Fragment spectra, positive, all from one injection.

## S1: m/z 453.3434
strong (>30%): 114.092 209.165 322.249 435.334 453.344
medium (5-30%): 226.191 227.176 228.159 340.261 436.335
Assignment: Ion formula C24H45N4O4+; adduct and structure open. (p = 0.98). Retention time: 3.7 min.
Annotated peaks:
114.092: C6H12NO+
209.165: C12H21N2O+
226.191: C12H24N3O+
227.176: C12H23N2O2+
228.159: C12H22NO3+
322.249: C18H32N3O2+
340.261: C18H34N3O3+
435.334: C24H43N4O3+ (loss of H2O)
453.344: C24H45N4O4+ precursor

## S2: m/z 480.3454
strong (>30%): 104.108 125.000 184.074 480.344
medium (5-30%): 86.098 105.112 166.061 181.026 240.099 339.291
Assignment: C24H51NO6P+; most likely C24H50NO6P as [M+H]+. No structure assigned. Class: Glycerophospholipids. (p = 0.99). Retention time: 7.2 min.
Annotated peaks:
104.108: C5H14NO+
125.000: C2H6O4P+
181.026: C5H10O5P+
184.074: C5H15NO4P+
339.291: C21H39O3+
480.344: C24H51NO6P+ precursor

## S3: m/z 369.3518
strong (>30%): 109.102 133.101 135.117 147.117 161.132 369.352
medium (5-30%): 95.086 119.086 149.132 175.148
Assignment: Ion formula C27H45+; adduct and structure open. (p = 1.00). Retention time: 11.1 min.
Annotated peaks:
95.086: C7H11+
109.102: C8H13+
119.086: C9H11+
133.101: C10H13+
135.117: C10H15+
147.117: C11H15+
149.132: C11H17+
161.132: C12H17+
175.148: C13H19+
369.352: C27H45+ precursor

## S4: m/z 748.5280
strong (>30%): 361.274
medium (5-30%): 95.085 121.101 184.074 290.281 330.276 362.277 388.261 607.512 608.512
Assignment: Ion formula C43H75NO7P+; adduct and structure open. Class: Glycerophospholipids. (p = 1.00). Retention time: 11.2 min.
Annotated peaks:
95.085: C7H11+
121.101: C9H13+
184.074: C5H15NO4P+
361.274: C23H37O3+
388.261: C20H39NO4P+
607.512: C41H67O3+

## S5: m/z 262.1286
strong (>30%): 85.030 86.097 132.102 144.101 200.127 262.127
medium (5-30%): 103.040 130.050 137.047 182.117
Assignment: Fragments are those of a acylcarnitine. Mass fits CAR 4:1;O2, C11H19NO6, as [M+H]+. Only the carbons, unsaturation and extra oxygens of the chain are known. Retention time: 0.4 min.
Annotated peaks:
86.097: C5H12N+
130.050: C5H8NO3+
132.102: C6H14NO2+
137.047: C7H7NO2+•
144.101: C7H14NO2+
182.117: C10H16NO2+ (loss of CH4O4)
262.127: C11H20NO6+ precursor

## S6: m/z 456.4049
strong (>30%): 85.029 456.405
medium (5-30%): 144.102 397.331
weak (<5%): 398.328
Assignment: Ion formula C27H54NO4+; adduct and structure open. Class: Fatty Acyls. (p = 1.00). Retention time: 8.7 min.
Annotated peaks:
85.029: C4H5O2+
144.102: C7H14NO2+
397.331: C24H45O4+ (loss of C3H9N)
398.328: C23H44NO4+ (loss of C4H10)
456.405: C27H54NO4+ precursor

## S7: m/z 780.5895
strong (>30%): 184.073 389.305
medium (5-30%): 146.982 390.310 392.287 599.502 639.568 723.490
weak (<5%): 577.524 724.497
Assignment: Ion formula C45H83NO7P+; adduct and structure open. (p = 0.99). Retention time: 9.7 min.
Annotated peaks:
184.073: C5H15NO4P+
389.305: C25H41O3+
599.502: C39H67O4+

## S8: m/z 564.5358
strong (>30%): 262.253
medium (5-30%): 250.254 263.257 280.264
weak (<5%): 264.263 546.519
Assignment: C36H70NO3+; most likely C36H69NO3 as [M+H]+. No structure assigned. (p = 0.97). Retention time: 11.5 min.
Annotated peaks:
250.254: C17H32N+
262.253: C18H32N+
280.264: C18H34NO+

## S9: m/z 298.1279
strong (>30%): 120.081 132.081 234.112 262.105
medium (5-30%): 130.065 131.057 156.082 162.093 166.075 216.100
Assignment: C14H20NO6+; most likely C14H19NO6 as [M+H]+. No structure assigned. Class: Carboxylic acids and derivatives. (p = 0.97). Retention time: 0.5 min.
Possible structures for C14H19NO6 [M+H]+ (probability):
0.28 O=C(O)C(Cc1ccccc1)NCC1(O)OCC(O)C1O
0.05 O=CC(NC(Cc1ccccc1)C(=O)O)C(O)C(O)CO (in silico)
0.03 O=C(O)C(Cc1ccccc1)N=CC(O)C(O)C(O)CO (in silico)
0.64 something else
Annotated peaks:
120.081: C8H10N+
130.065: C9H8N+
132.081: C9H10N+
234.112: C13H16NO3+ (loss of CH2O2 + H2O)

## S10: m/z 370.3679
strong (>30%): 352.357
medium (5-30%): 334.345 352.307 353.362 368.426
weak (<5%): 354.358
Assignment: C23H48NO2+; most likely C23H47NO2 as [M+H]+. No structure assigned. (p = 0.96). Retention time: 9.7 min.
Annotated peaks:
352.357: C23H46NO+ (loss of H2O)

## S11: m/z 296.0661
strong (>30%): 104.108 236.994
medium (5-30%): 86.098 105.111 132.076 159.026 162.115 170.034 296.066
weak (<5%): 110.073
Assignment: Glycero-3-phosphocholine, C[N+](C)(C)CCOP(=O)([O-])OCC(O)CO; C8H20NO6P, [M+K]+. No standard was run. Class: Glycerophospholipids. (p = 0.92). Retention time: 0.3 min.
Possible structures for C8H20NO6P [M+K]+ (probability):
0.92 Glycero-3-phosphocholine, C[N+](C)(C)CCOP(=O)([O-])OCC(O)CO
0.08 something else
Annotated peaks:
104.108: C5H14NO+ choline
236.994: C5H11KO6P+ (loss of C3H9N)
296.066: C8H20KNO6P+ precursor

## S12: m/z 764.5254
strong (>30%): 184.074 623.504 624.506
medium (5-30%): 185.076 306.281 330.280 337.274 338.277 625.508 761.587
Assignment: Ion formula C43H75NO8P+; adduct and structure open. (p = 1.00). Retention time: 10.5 min.
Annotated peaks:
184.074: C5H15NO4P+
330.280: C22H36NO+
337.274: C21H37O3+
623.504: C41H67O4+

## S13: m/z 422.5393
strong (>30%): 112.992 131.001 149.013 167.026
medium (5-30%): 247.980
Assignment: No annotation. Retention time: 5.9 min.

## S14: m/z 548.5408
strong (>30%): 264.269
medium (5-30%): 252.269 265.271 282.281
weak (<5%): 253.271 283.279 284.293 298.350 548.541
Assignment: [M+H-H2O]+ of Cer 18:1;O2/18:0, C36H71NO3 (rule-based lipid annotation). Double-bond positions are not determined. Retention time: 12.1 min.
Annotated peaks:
252.269: C17H34N+
264.269: C18H34N+
548.541: C36H70NO2+ precursor

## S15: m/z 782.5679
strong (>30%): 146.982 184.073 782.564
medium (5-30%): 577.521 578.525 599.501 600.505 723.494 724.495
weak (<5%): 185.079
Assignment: Ion formula C42H82NNaO8P+; adduct and structure open. Class: Glycerophospholipids. (p = 0.97). Retention time: 8.9 min.
Annotated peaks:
146.982: C2H5NaO4P+
577.521: C37H69O4+
599.501: C37H68NaO4+
723.494: C39H73NaO8P+ (loss of C3H9N)
782.564: C42H82NNaO8P+ precursor

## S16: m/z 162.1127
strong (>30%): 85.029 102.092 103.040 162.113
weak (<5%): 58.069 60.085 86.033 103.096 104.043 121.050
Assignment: Neutral formula C7H15NO3 ([M+H]+); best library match Carnitine, SMILES OC(CC(=O)[O-])C[N+](C)(C)C. Class: Organic nitrogen compounds > Organonitrogen compounds. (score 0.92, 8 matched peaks). Retention time: 0.3 min.
Annotated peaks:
85.029: C4H5O2+ acylcarnitine marker
102.092: C5H12NO+ (loss of C2H4O2)
103.040: C4H7O3+ (loss of C3H9N)
162.113: C7H16NO3+ precursor

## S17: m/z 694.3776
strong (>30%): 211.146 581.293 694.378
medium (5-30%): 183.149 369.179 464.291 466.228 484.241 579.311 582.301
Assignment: C32H52N7O10+; most likely C32H51N7O10 as [M+H]+. No structure assigned. (p = 0.97). Retention time: 3.5 min.
Annotated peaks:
183.149: C10H19N2O+
464.291: C28H38N3O3+
484.241: C21H34N5O8+
581.293: C26H41N6O9+
694.378: C32H52N7O10+ precursor

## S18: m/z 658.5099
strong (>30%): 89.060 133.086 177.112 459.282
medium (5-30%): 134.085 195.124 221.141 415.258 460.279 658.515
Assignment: Ion formula C33H72NO11+; adduct and structure open. Class: Organooxygen compounds. (p = 0.92). Retention time: 8.1 min.
Annotated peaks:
89.060: C4H9O2+
133.086: C6H13O3+
177.112: C8H17O4+
195.124: C8H19O5+
221.141: C13H19NO2+•
459.282: C20H43O11+
658.515: C33H72NO11+ precursor

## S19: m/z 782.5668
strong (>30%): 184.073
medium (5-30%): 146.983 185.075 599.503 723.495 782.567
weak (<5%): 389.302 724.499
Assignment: Ion formula C42H82NNaO8P+; adduct and structure open. Class: Glycerophospholipids. (p = 0.97). Retention time: 9.3 min.
Annotated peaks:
146.983: C2H5NaO4P+
389.302: C23H42NaO3+
723.495: C39H73NaO8P+ (loss of C3H9N)
782.567: C42H82NNaO8P+ precursor

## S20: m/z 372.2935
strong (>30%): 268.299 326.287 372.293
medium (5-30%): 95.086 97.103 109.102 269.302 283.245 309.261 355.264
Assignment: C21H42NO2S+; most likely C21H41NO2S as [M+H]+. No structure assigned. Class: Carboxylic acids and derivatives. (p = 0.95). Retention time: 8.7 min.
Possible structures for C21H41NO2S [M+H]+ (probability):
0.22 CCCCCCCCCCCCCCCCCC1NC(C(=O)O)CS1 (in silico)
0.78 something else
Annotated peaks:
95.086: C7H11+
109.102: C8H13+
268.299: C18H38N+
309.261: C20H37S+ (loss of CH5NO2)
326.287: C20H40NS+ (loss of CH2O2)
372.293: C21H42NO2S+ precursor

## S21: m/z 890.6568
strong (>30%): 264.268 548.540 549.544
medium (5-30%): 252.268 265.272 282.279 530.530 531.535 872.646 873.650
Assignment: C48H92NO13+; most likely C48H91NO13 as [M+H]+. No structure assigned. Class: Sphingolipids. (p = 0.99). Retention time: 10.7 min.
Annotated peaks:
252.268: C17H34N+
264.268: C18H34N+
282.279: C18H36NO+
530.530: C36H68NO+
548.540: C36H70NO2+
872.646: C48H90NO12+ (loss of H2O)

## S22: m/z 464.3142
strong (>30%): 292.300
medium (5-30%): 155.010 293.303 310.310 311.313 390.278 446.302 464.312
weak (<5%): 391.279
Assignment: C23H47NO6P+; most likely C23H46NO6P as [M+H]+. No structure assigned. Class: Glycerophospholipids. (p = 0.99). Retention time: 7.3 min.
Possible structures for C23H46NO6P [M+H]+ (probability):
0.14 CCCCCC=CCC=CCCCCCCCCNCCOP(=O)(O)OCC(O)CO (in silico)
0.86 something else
Annotated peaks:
155.010: C3H8O5P+
292.300: C20H38N+
310.310: C20H40NO+
390.278: C20H41NO4P+ (loss of C3H6O2)
464.312: C23H47NO6P+ precursor

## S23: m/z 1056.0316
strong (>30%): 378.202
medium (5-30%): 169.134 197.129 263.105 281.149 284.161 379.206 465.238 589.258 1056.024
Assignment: Unknown. Retention time: 4.5 min.

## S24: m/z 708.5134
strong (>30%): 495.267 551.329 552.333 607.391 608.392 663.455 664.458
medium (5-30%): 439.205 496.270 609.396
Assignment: Unknown. Retention time: 11.8 min.

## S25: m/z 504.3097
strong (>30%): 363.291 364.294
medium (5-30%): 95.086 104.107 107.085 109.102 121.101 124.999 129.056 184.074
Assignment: Ion formula C25H47NO7P+; adduct and structure open. Class: Glycerophospholipids. (p = 0.99). Retention time: 7.0 min.
Annotated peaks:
95.086: C7H11+
104.107: C5H14NO+
107.085: C8H11+
109.102: C8H13+
121.101: C9H13+
124.999: C2H6O4P+
184.074: C5H15NO4P+
363.291: C23H39O3+

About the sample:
Source given for the study: food metagenome
Acquired on: maXis
Material: Pork_roast_shoulder_raw
Method: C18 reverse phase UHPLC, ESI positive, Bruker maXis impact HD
Extract: ethanol-water (19:1)
Setting: solid material, frozen
Title: GFOP - Food - Beverage - Data set 1
